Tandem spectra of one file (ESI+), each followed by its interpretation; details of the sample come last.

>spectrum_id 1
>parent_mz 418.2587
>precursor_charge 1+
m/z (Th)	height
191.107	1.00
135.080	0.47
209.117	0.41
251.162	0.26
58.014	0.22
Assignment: The ion is C24H36NO5+. Class: Benzene and substituted derivatives. (p = 0.96). Observed at 105 s.
Peak assignments: 135.080 C9H11O+; 191.107 C12H15O2+; 209.117 C12H17O3+

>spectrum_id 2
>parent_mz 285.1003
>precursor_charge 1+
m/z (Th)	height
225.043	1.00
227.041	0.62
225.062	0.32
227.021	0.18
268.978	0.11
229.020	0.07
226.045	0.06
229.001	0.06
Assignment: Unassigned. Observed at 108 s.

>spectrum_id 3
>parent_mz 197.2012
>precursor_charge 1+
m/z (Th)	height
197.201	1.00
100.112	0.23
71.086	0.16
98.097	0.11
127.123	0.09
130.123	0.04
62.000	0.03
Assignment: The ion is C12H25N2+. (p = 0.99). Observed at 106 s.
Peak assignments: 71.086 C5H11+; 98.097 C6H12N+ (C6H13N lost); 100.112 C6H14N+ (C6H11N lost); 127.123 C7H15N2+ (C5H10 lost); 197.201 precursor

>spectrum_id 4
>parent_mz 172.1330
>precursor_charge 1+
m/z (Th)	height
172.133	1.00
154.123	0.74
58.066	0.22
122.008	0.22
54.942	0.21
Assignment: The ion is C9H18NO2+. (p = 0.99). Observed at 126 s.
Peak assignments: 58.066 C3H8N+; 154.123 C9H16NO+ (H2O lost); 172.133 precursor
Candidates for C9H17NO2 [M+H]+, with the chance of each: 3-hydroxy-1,5-dimethyl-3-propan-2-ylpyrrolidin-2-one, CC1CC(O)(C(C)C)C(=O)N1C 14%; none of these 86%

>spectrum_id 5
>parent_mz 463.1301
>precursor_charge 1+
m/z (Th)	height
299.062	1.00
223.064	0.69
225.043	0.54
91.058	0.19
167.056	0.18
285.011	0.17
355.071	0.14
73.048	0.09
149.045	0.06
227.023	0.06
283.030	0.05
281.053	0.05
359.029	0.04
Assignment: Tentative composition C23H22F3N2O3S+. Class: Organooxygen compounds. (p = 0.90). Observed at 95 s.
Peak assignments: 91.058 C4H11S+; 359.029 C17H9F2N2O3S+

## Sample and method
Source: Homo sapiens
MS platform: Thermo Scientific Q Exactive Orbitrap
Study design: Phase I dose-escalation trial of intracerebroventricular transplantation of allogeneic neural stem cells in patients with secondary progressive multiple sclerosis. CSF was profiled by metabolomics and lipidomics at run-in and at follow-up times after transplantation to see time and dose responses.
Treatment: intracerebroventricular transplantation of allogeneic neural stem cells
Time: 6 months after transplantation
Method: lipidomics positive mode
Clinical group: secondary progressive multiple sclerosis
Material: cerebrospinal fluid
Data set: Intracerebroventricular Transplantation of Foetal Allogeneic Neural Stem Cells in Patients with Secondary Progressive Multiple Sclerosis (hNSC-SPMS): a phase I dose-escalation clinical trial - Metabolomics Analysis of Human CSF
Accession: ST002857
